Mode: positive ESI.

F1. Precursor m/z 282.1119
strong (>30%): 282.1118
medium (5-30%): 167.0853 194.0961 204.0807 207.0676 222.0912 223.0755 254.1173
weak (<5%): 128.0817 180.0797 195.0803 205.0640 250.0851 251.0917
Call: Likely formula C17H15NO3 ([M+H]+, ion C17H16NO3+). Estimated probability 0.82. Observed at 6.4 min.
Peak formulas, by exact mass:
282.1118 C17H16NO3+ (precursor)
254.1173 C16H16NO2+ (loss of CO)
250.0851 C16H12NO2+ (loss of CH4O)
223.0755 C15H11O2+ (loss of C2H5NO)
222.0912 C15H12NO+ (loss of C2H4O2)
207.0676 C14H9NO+•
205.0640 C15H9O+ (loss of C2H7NO2)
204.0807 C15H10N+ (loss of C2H6O3)
195.0803 C14H11O+ (loss of C3H5NO2)
194.0961 C14H12N+ (loss of C3H4O3)
180.0797 C13H10N+
167.0853 C13H11+

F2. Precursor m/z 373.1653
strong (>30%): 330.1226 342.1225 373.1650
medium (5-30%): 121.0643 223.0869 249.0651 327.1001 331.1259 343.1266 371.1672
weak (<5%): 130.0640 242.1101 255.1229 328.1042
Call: Likely formula C22H20N4O2 ([M+H]+, ion C22H21N4O2+). Estimated probability 0.96. Observed at 6.5 min.
Peak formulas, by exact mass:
373.1650 C22H21N4O2+ (precursor)
342.1225 C21H16N3O2+ (loss of CH5N)
330.1226 C20H16N3O2+ (loss of C2H5N)
327.1001 C20H13N3O2+•
255.1229 C14H15N4O+
249.0651 C15H9N2O2+
223.0869 C14H11N2O+
130.0640 C9H8N+
121.0643 C8H9O+

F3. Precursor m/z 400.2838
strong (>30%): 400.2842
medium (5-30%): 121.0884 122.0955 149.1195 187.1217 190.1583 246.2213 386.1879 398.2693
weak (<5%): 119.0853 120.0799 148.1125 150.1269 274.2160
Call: Likely formula C25H37NO3 ([M+H]+, ion C25H38NO3+). Estimated probability 0.77. Observed at 6.5 min.
Peak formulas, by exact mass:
400.2842 C25H38NO3+ (precursor)
274.2160 C18H28NO+
246.2213 C17H28N+
190.1583 C13H20N+
150.1269 C10H16N+
149.1195 C10H15N+•
148.1125 C10H14N+
122.0955 C8H12N+
121.0884 C8H11N+•
120.0799 C8H10N+
119.0853 C9H11+

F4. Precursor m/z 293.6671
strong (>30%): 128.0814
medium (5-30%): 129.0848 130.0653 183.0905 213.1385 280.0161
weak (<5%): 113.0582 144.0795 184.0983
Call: Unknown. Observed at 6.5 min.

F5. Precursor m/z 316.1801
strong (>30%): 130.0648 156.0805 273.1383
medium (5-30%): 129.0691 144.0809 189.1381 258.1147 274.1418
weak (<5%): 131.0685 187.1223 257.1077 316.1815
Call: Likely formula C21H21N3 ([M+H]+, ion C21H22N3+). Estimated probability 0.85. Observed at 6.5 min.
Candidates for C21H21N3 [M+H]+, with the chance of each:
0.09 Cc1ccc2c(c1)c1c(n2C#Cc2ccc(C)nc2)CCN(C)C1
0.04 Cc1ccc2c(c1)c1c(n2C#Cc2cccc(C)n2)CCN(C)C1
0.87 not listed
Peak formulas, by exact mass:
316.1815 C21H22N3+ (precursor)
273.1383 C19H17N2+ (loss of C2H5N)
189.1381 C12H17N2+
156.0805 C11H10N+
144.0809 C10H10N+
130.0648 C9H8N+
129.0691 C10H9+

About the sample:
Sample origin: Smenospongia (sponge)
Study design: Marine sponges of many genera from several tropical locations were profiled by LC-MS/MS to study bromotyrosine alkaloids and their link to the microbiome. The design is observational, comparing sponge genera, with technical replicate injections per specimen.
Sample: method: C18 reversed phase, positive ESI, Bruker ImpactII Qq-TOF; extract: dichloromethane-methanol (1:1); setting: Florida Keys; material: frozen sponge tissue
Dataset: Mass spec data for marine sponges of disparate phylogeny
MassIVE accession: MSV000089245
